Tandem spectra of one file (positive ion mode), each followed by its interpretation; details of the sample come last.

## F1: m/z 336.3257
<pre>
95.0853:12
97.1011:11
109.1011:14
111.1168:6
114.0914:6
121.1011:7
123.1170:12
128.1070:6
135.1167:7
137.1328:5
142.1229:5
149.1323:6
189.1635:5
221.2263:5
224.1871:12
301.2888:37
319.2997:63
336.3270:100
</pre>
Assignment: Ion formula C22H42NO+; adduct and structure open. Estimated probability 0.99. Retention time: 24.6 min.

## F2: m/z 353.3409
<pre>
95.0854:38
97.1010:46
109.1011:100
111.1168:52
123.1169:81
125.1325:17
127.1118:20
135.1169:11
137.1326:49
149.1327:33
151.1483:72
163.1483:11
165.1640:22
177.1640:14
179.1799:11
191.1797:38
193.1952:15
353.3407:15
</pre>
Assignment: Ion C23H45O2+, likely [M+H]+ of C23H44O2; structure open. Estimated probability 0.93. Retention time: 24.8 min.

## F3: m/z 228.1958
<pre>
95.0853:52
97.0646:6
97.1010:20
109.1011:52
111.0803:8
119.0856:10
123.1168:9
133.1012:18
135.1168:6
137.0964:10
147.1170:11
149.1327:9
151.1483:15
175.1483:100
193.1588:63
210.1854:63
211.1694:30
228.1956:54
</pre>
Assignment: Ion formula C13H26NO2+; adduct and structure open. Likely class: Fatty Acyls. Estimated probability 1.00. Retention time: 24.9 min.

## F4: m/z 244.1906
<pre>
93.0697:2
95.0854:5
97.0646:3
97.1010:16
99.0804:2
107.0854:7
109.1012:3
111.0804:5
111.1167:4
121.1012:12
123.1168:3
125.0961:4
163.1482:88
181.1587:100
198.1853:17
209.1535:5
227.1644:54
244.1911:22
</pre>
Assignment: Ion formula C13H26NO3+; adduct and structure open. Estimated probability 1.00. Retention time: 25.4 min.

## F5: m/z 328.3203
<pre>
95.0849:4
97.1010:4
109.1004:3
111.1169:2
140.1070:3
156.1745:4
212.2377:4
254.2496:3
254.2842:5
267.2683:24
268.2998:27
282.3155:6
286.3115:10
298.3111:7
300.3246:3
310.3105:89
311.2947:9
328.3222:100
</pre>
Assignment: Ion C20H42NO2+, likely [M+H]+ of C20H41NO2; structure open. Estimated probability 0.84. Retention time: 25.7 min.
Candidates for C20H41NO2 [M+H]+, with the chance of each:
- NAE 18:0, CCCCCCCCCCCCCCCCCC(=O)NCCO (0.27)
- none of these (0.73)

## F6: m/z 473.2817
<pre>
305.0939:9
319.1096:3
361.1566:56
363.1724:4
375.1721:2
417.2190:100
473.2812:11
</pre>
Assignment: Ion C28H42O4P+, likely [M+H]+ of C28H41O4P; structure open. Likely class: Organic phosphoric acids and derivatives. Estimated probability 0.92. Retention time: 26.2 min.
Candidates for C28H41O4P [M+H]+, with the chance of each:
- CC(C)(C)c1cc2c(c(C(C)(C)C)c1)OP(=O)(O)Oc1c-2cc(C(C)(C)C)cc1C(C)(C)C (0.49)
- CCCc1cc2c(c(C(C)(C)C)c1)OP(=O)(O)Oc1c(cc(CCC)cc1C(C)(C)C)CC2 (0.03)
- none of these (0.48)

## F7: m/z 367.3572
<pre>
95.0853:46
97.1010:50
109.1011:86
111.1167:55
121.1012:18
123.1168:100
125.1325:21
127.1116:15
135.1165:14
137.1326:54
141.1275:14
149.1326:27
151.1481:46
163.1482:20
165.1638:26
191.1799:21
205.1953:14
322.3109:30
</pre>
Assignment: Ion C24H47O2+, likely [M+H]+ of C24H46O2; structure open. Estimated probability 0.96. Retention time: 27.0 min.

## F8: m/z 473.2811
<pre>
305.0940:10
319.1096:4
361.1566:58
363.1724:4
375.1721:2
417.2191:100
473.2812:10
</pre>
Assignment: Ion C28H42O4P+, likely [M+H]+ of C28H41O4P; structure open. Likely class: Organic phosphoric acids and derivatives. Estimated probability 0.92. Retention time: 27.2 min.
Candidates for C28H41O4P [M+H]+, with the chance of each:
- CC(C)(C)c1cc2c(c(C(C)(C)C)c1)OP(=O)(O)Oc1c-2cc(C(C)(C)C)cc1C(C)(C)C (0.49)
- CCCc1cc2c(c(C(C)(C)C)c1)OP(=O)(O)Oc1c(cc(CCC)cc1C(C)(C)C)CC2 (0.03)
- none of these (0.48)

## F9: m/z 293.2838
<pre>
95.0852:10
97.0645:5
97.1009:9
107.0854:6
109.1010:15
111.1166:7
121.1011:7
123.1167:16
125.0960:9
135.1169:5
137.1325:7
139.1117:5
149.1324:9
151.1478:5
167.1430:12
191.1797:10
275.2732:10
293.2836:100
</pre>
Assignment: Ion formula C20H37O+; adduct and structure open. Estimated probability 1.00. Retention time: 27.6 min.

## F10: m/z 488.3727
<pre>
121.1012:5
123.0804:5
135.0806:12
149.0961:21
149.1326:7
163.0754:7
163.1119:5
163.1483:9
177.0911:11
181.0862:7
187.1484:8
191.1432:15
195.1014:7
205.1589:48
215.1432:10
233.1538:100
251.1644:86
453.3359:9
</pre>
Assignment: Ion C30H50NO4+, likely [M+NH4]+ of C30H46O4; structure open. Estimated probability 0.98. Retention time: 28.0 min.

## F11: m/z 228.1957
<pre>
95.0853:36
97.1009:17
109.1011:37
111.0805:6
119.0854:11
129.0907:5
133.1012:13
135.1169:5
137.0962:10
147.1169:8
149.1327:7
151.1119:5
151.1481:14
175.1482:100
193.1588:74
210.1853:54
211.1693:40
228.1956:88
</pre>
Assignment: Ion formula C13H26NO2+; adduct and structure open. Likely class: Fatty Acyls. Estimated probability 1.00. Retention time: 28.2 min.

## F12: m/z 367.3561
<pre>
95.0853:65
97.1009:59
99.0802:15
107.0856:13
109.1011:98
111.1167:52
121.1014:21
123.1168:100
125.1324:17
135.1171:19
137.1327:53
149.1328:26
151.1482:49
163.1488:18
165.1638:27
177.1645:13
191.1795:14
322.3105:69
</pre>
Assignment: Ion C24H47O2+, likely [M+H]+ of C24H46O2; structure open. Estimated probability 0.95. Retention time: 28.2 min.

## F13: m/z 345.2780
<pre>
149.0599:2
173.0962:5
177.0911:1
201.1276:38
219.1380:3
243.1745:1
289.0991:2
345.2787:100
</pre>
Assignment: Ion formula C23H37O2+; adduct and structure open. Estimated probability 0.97. Retention time: 28.7 min.

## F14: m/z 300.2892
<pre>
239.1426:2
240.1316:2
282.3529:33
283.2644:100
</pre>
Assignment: Ion formula C18H38NO2+; adduct and structure open. Estimated probability 0.98. Retention time: 28.8 min.

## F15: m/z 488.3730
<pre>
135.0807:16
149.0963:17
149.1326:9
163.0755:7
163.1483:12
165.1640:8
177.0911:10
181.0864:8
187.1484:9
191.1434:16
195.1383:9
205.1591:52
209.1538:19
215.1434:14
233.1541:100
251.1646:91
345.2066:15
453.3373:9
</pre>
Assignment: Ion formula C30H50NO4+; adduct and structure open. Estimated probability 0.99. Retention time: 29.0 min.

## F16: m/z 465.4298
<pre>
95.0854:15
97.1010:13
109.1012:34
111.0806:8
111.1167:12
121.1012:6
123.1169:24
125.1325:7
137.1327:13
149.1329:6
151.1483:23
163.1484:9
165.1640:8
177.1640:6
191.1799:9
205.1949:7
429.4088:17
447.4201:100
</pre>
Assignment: Ion C30H57O3+, likely [M+H]+ of C30H56O3; structure open. Estimated probability 0.75. Retention time: 30.7 min.

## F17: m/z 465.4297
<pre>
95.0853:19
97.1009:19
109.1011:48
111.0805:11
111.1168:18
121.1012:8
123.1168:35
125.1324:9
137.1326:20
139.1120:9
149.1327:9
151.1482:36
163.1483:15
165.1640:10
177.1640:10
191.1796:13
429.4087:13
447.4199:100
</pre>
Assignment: Ion formula C30H57O3+; adduct and structure open. Estimated probability 0.97. Retention time: 31.8 min.

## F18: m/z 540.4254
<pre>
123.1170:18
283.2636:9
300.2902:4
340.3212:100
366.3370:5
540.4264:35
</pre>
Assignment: Ion C31H58NO6+, likely [M+H]+ of C31H57NO6; structure open. Likely class: Fatty Acyls. Estimated probability 0.92. Retention time: 31.8 min.
Candidates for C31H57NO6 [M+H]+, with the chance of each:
- CCCCCCCCCCCCCCCC(=O)OCCN1C(C)(C)CC(OC(=O)CCC(=O)O)CC1(C)C (in silico) (0.22)
- none of these (0.78)

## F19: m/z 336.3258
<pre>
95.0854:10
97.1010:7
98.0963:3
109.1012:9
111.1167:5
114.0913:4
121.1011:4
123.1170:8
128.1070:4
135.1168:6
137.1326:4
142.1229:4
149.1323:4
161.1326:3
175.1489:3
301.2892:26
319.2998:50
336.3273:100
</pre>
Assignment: Ion formula C22H42NO+; adduct and structure open. Estimated probability 0.99. Retention time: 32.1 min.

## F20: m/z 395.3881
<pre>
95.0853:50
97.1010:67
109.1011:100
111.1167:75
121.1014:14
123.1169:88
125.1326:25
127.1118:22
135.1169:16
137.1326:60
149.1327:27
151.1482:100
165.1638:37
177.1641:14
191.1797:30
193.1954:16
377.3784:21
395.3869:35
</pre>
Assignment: Ion C26H51O2+, likely [M+H]+ of C26H50O2; structure open. Estimated probability 0.81. Retention time: 32.8 min.

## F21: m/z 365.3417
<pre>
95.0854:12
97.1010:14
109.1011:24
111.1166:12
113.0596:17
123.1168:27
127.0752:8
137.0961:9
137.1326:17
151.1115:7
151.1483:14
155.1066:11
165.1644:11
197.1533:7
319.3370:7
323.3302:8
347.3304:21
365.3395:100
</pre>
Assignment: Ion formula C24H45O2+; adduct and structure open. Estimated probability 0.96. Retention time: 33.3 min.

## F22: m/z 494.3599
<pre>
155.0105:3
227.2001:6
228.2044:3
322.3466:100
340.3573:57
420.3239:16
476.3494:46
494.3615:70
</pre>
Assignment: [M+H]+ of LPE O-20:1, C25H52NO6P. Estimated probability 0.91. Retention time: 33.4 min.

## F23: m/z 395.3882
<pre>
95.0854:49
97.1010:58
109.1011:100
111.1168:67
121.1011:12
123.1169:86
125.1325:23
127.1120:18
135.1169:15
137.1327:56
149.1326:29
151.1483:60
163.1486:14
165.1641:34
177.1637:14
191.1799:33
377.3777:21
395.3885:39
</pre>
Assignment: Ion C26H51O2+, likely [M+H]+ of C26H50O2; structure open. Estimated probability 0.81. Retention time: 33.8 min.

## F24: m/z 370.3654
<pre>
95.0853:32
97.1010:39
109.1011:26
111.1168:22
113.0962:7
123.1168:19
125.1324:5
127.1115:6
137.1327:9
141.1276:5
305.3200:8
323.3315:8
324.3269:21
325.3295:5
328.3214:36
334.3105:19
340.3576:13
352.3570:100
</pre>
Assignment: C23H48NO2+ fits the precursor and fragments; [M+H]+ of C23H47NO2. Structure not assigned. Retention time: 33.9 min.

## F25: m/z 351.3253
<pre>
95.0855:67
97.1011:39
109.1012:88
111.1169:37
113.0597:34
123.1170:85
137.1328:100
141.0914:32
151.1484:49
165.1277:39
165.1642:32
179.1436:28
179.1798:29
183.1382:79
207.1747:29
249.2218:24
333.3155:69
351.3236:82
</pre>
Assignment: Ion formula C23H43O2+; adduct and structure open. Estimated probability 0.98. Retention time: 34.0 min.

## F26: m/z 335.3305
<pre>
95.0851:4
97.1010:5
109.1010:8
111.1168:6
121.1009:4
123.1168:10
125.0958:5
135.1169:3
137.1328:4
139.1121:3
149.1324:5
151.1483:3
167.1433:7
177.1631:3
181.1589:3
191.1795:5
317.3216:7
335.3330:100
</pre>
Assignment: Ion formula C23H43O+; adduct and structure open. Estimated probability 1.00. Retention time: 34.2 min.

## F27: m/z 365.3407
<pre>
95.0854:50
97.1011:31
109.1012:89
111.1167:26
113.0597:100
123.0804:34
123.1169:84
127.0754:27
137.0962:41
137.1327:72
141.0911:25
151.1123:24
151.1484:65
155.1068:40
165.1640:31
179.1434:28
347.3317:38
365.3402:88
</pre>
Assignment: Ion formula C24H45O2+; adduct and structure open. Estimated probability 0.96. Retention time: 34.3 min.

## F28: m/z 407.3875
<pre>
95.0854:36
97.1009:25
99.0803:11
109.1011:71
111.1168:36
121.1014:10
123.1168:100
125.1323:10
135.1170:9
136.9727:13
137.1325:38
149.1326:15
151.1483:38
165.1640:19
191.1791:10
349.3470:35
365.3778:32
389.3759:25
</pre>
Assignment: Ion C27H51O2+, likely [M+H]+ of C27H50O2; structure open. Estimated probability 0.91. Retention time: 34.9 min.

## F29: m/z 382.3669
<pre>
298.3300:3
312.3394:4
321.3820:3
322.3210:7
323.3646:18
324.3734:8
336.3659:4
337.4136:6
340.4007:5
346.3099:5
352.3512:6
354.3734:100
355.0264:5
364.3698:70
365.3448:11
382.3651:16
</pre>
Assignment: Ion formula C24H48NO2+; adduct and structure open. Estimated probability 0.92. Retention time: 35.1 min.

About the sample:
Organism: Homo sapiens
Acquired on: LTQ Orbitrap Velos
Time: 48 h
Material: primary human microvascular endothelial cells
Extract: MPLEx chloroform phase (lipids)
Treatment: mock infection
Method: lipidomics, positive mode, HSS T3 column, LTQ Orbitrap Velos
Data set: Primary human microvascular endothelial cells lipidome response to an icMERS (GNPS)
